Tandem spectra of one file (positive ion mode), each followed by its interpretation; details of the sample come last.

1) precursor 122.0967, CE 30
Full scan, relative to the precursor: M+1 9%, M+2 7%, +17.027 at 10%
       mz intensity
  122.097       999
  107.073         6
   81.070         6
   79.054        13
Fragment formulas: 81.070 C6H9+, 79.054 C6H7+. Ion formula C8H12N+; adduct and structure open. Confidence 1.00. tR 5.9 min.

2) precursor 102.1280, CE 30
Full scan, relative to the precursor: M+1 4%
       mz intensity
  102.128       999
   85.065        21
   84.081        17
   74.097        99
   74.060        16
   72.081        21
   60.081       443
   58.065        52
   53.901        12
Assigned ions: 74.097 C4H12N+, 60.081 C3H10N+, 58.065 C3H8N+. Ion formula C6H16N+; adduct and structure open. Likely class: Organonitrogen compounds. Confidence 1.00. tR 5.8 min.

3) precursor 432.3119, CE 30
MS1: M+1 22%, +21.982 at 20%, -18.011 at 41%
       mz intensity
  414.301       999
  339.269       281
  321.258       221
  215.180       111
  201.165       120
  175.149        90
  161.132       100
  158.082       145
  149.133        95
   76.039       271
The precursor loses H2O (water) to 414.301. Level 2: Glycoursodeoxycholic acid | C26H43NO5 | [M+H-H2O]+ | CC(CCC(=O)NCC(=O)O)C1CCC2C3C(O)CC4CC(O)CCC4(C)C3CCC12C. Compound class: Lipids and lipid-like molecules / Steroids and steroid derivatives. tR 5.8 min.

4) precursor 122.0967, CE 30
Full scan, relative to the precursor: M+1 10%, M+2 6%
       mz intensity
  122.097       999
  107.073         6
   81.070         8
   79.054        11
Assigned ions: 81.070 C6H9+, 79.054 C6H7+. Ion formula C8H12N+; adduct and structure open. Confidence 1.00. tR 5.8 min.

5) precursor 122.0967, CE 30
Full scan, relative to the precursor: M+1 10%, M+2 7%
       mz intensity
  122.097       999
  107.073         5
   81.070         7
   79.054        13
Fragments: 81.070 C6H9+, 79.054 C6H7+. Ion formula C8H12N+; adduct and structure open. Confidence 1.00. tR 5.8 min.

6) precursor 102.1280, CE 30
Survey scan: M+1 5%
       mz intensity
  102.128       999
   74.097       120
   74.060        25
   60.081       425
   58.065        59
Assigned ions: 74.097 C4H12N+, 60.081 C3H10N+, 58.065 C3H8N+. Ion formula C6H16N+; adduct and structure open. Likely class: Organonitrogen compounds. Confidence 1.00. tR 5.8 min.

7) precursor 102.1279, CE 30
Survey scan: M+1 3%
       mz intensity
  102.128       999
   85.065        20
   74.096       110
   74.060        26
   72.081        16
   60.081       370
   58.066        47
Peaks explained: 74.096 C4H12N+, 60.081 C3H10N+. Ion formula C6H16N+; adduct and structure open. Likely class: Organonitrogen compounds. Confidence 1.00. tR 5.9 min.

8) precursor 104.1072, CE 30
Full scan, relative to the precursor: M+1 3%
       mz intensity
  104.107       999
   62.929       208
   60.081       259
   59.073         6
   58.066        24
Peaks explained: 60.081 C3H10N+, 58.066 C3H8N+. Ion formula C5H14NO+; adduct and structure open. Likely class: Organonitrogen compounds. Possibly formed in the source. Confidence 1.00. tR 5.8 min.

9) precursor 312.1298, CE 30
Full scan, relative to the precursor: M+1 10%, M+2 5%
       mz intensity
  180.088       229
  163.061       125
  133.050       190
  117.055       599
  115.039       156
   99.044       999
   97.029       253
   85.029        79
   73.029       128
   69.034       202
Main product ions: 117.055 C5H9O3+, 99.044 C5H7O2+, 97.029 C5H5O2+, 69.034 C4H5O+. Ion formula C11H22NO9+; adduct and structure open. Likely class: Organooxygen compounds. Confidence 1.00. tR 5.8 min.

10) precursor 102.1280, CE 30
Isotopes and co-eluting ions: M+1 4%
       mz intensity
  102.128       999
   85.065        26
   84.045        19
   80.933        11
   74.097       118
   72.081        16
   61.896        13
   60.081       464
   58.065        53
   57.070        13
Main product ions: 74.097 C4H12N+, 60.081 C3H10N+, 58.065 C3H8N+. Ion formula C6H16N+; adduct and structure open. Likely class: Organonitrogen compounds. Confidence 1.00. tR 5.7 min.

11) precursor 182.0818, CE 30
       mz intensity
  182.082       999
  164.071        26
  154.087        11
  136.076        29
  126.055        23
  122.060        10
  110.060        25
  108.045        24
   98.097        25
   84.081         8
C9H12NO3+; most likely C9H11NO3 as [M+H]+. No structure assigned. Confidence 0.71. tR 5.7 min.

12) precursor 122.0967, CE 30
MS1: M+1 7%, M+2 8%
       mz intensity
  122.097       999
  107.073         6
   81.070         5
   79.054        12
Fragment formulas: 81.070 C6H9+, 79.054 C6H7+. Ion formula C8H12N+; adduct and structure open. Confidence 1.00. tR 5.9 min.

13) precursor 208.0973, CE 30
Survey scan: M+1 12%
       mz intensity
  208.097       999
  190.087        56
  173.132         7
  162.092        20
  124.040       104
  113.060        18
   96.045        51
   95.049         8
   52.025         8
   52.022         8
C11H14NO3+; most likely C11H13NO3 as [M+H]+. No structure assigned. Confidence 0.79. tR 5.9 min.

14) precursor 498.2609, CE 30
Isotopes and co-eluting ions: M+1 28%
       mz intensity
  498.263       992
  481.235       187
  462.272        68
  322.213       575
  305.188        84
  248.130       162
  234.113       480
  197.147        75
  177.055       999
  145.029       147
Assigned ions: 481.235 C27H33N2O6+, 322.213 C17H28N3O3+, 248.130 C14H18NO3+, 234.113 C13H16NO3+, 177.055 C10H9O3+, 145.029 C9H5O2+. Ion formula C27H36N3O6+; adduct and structure open. Likely class: Phenols. Confidence 1.00. tR 5.9 min.

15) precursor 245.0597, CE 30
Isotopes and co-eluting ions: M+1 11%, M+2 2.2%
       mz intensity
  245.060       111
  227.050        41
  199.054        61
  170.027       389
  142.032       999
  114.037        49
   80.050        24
Fragment formulas: 199.054 C8H11N2O2S+, 170.027 C7H8NO2S+, 142.032 C6H8NOS+. C9H13N2O4S+; most likely C9H12N2O4S as [M+H]+. No structure assigned. Likely class: Carboxylic acids and derivatives. Confidence 0.98. tR 5.8 min.
Candidates for C9H12N2O4S [M+H]+, with the chance of each: 0.13 O=C(O)CNC(=O)C1CSC2CCC(=O)N21 (in silico) | 0.06 Cc1sc(=O)n(CC(=O)NCC(=O)O)c1C | 0.81 none of these

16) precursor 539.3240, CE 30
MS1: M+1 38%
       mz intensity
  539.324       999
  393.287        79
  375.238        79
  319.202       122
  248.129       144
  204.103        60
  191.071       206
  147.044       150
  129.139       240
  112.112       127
C30H43N4O5+; most likely C30H42N4O5 as [M+H]+. No structure assigned. Confidence 0.97. tR 5.8 min.
Candidates for C30H42N4O5 [M+H]+, with the chance of each: 0.13 COc1ccc(C=CC(=O)N2CCCCNCCCNC(c3ccc(O)cc3)CC(=O)NCCC2)cc1OC (in silico) | 0.87 none of these

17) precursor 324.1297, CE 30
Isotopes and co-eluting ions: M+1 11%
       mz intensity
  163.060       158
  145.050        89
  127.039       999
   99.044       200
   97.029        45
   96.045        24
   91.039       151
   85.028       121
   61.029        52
Fragments: 163.060 C6H11O5+, 127.039 C6H7O3+, 99.044 C5H7O2+, 91.039 C3H7O3+. C12H22NO9+; most likely C12H18O9 as [M+NH4]+. No structure assigned. Confidence 0.97. tR 5.8 min.

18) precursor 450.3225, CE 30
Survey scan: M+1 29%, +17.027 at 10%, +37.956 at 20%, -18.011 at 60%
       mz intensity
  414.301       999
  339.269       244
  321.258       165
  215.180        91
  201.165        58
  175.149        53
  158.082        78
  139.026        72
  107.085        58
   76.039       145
Losses: H4O2 (two waters) to 414.301. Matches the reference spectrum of Glycoursodeoxycholic acid. Formula C26H43NO5, ion [M+H]+, structure OC(=O)CNC(=O)CCC(C)C1CCC2C3C(O)CC4CC(O)CCC4(C)C3CCC12C. Could also be glycodeoxycholic acid (CC(CCC(=O)NCC(=O)O)C1CCC2C3CCC4CC(O)CCC4(C)C3CC(O)C12C). tR 5.8 min.

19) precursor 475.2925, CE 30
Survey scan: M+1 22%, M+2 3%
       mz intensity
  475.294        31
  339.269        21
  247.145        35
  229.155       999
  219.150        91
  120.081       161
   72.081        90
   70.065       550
Main product ions: 229.155 C11H21N2O3+, 219.150 C13H19N2O+, 120.081 C8H10N+, 70.065 C4H8N+. Ion formula C25H39N4O5+; adduct and structure open. Likely class: Polypeptides. Confidence 1.00. tR 5.9 min.

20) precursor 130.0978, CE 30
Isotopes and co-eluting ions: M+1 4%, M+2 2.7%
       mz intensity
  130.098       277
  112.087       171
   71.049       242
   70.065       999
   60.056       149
C5H12N3O+; most likely C5H11N3O as [M+H]+. No structure assigned. Confidence 0.88. tR 5.8 min.
Candidates for C5H11N3O [M+H]+, with the chance of each: 0.24 4-guanidinobutanal, N=C(N)NCCCC=O | 0.15 2-hydroxypyrrolidine-1-carboximidamide, N=C(N)N1CCCC1O | 0.61 none of these

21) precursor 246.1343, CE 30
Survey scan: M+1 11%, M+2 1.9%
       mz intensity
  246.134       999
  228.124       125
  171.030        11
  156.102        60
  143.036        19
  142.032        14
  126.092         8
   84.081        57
Main product ions: 228.124 C11H18NO4+, 156.102 C8H14NO2+, 126.092 C7H12NO+, 84.081 C5H10N+. Ion formula C11H20NO5+; adduct and structure open. Confidence 0.99. tR 5.7 min.

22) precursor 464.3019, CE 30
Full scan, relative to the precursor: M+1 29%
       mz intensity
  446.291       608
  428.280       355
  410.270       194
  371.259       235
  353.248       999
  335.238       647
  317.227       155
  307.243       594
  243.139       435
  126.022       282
Assigned ions: 446.291 C26H40NO5+, 428.280 C26H38NO4+, 353.248 C24H33O2+, 335.238 C24H31O+, 307.243 C23H31+, 243.139 C16H19O2+. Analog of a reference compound (CC(CCC(=O)OCCN)C1CCC2C3C(O)CC4CC(O)CCC4(C)C3CC(=O)C12C); mass difference +13.9793, +O -H2. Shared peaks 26, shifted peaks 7. That gives C26H41NO6 ([M+H]+). Probably CH2 oxidized to a carbonyl; the site is not known. The formula is firmer than the structure. tR 5.7 min.

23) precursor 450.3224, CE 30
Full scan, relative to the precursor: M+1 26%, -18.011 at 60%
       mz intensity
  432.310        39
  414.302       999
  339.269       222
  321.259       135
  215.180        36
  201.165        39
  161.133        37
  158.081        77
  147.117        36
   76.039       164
Assigned ions: 414.302 C26H40NO3+, 339.269 C24H35O+, 76.039 C2H6NO2+. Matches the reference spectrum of Glycoursodeoxycholic acid. Formula C26H43NO5, ion [M+H]+, structure CC(CCC(=O)NCC(=O)O)C1CCC2C3C(O)CC4CC(O)CCC4(C)C3CCC12C. The spectrum does not separate it from glycodeoxycholic acid (CC(CCC(=O)NCC(=O)O)C1CCC2C3CCC4CC(O)CCC4(C)C3CC(O)C12C). Class: Lipids and lipid-like molecules > Steroids and steroid derivatives. tR 5.9 min.

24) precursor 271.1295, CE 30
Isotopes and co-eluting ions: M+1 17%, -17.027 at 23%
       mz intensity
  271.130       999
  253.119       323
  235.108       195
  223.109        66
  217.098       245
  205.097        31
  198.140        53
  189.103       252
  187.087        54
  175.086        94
C12H19N2O5+; most likely C12H18N2O5 as [M+H]+. No structure assigned. Likely class: Diazines. Confidence 0.98. tR 5.9 min.
Candidates for C12H18N2O5 [M+H]+, with the chance of each: 0.27 OCC(O)C=Cc1cnc(CC(O)C(O)CO)cn1 | 0.73 none of these

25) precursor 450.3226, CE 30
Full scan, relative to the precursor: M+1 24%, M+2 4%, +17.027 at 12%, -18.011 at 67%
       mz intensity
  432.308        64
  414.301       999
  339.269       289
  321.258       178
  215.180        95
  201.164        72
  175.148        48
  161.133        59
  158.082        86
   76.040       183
Fragment formulas: 414.301 C26H40NO3+, 339.269 C24H35O+, 321.258 C24H33+, 215.180 C16H23+, 158.082 C7H12NO3+, 76.040 C2H6NO2+. C26H43NO5, seen as [M+H]+. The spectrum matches Glycoursodeoxycholic acid, CC(CCC(=O)NCC(=O)O)C1CCC2C3C(O)CC4CC(O)CCC4(C)C3CCC12C (MSI level 2). The isomer glycodeoxycholic acid (CC(CCC(=O)NCC(=O)O)C1CCC2C3CCC4CC(O)CCC4(C)C3CC(O)C12C) fits about as well. Class: Lipids and lipid-like molecules / Steroids and steroid derivatives. tR 5.7 min.

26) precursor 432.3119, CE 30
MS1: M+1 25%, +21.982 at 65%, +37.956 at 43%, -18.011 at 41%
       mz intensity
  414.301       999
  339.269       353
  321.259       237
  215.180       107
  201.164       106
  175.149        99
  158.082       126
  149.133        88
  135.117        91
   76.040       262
Peaks explained: 414.301 C26H40NO3+, 339.269 C24H35O+, 321.259 C24H33+, 76.040 C2H6NO2+. Ion formula C26H42NO4+; adduct and structure open. Likely class: Steroids and steroid derivatives. Confidence 1.00. tR 5.7 min.

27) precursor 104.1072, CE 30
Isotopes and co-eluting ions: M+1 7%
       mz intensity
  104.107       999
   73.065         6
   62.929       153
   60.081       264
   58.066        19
Fragments: 60.081 C3H10N+, 58.066 C3H8N+. Ion formula C5H14NO+; adduct and structure open. Likely class: Organonitrogen compounds. Possibly formed in the source. Confidence 1.00. tR 5.7 min.

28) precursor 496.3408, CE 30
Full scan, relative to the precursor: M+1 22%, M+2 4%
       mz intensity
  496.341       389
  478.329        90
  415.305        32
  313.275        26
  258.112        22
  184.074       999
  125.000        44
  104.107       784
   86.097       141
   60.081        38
Fragments: 184.074 C5H15NO4P+, 125.000 C2H6O4P+, 104.107 C5H14NO+, 86.097 C5H12N+. Level 3: LPC 16:0 | C24H50NO7P | [M+H]+. tR 5.7 min.

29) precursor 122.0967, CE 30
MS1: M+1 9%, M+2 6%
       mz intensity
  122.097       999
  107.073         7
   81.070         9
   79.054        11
Fragment formulas: 81.070 C6H9+, 79.054 C6H7+. Ion formula C8H12N+; adduct and structure open. Confidence 1.00. tR 5.7 min.

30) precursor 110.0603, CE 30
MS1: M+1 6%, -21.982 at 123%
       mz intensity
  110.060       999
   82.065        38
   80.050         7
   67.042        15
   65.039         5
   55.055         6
C6H8NO+; most likely C6H7NO as [M+H]+. No structure assigned. Likely class: Pyridines and derivatives. Confidence 0.97. tR 5.7 min.
Candidates for C6H7NO [M+H]+, with the chance of each: 0.15 3-Hydroxy-2-methylpyridine, Cc1ncccc1O | 0.04 6-Methyl-3-hydroxypyridine, Cc1ccc(O)cn1 | 0.81 none of these

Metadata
Species: Homo sapiens
MS platform: Thermo Q Exactive Plus Orbitrap
Study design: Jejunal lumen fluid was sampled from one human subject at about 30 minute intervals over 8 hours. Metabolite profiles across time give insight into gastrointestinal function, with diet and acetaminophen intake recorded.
Sample metadata: method: HILIC, positive mode; material: jejunum lumen supernatant; time: time point 13; factor: Time point 13
Dataset: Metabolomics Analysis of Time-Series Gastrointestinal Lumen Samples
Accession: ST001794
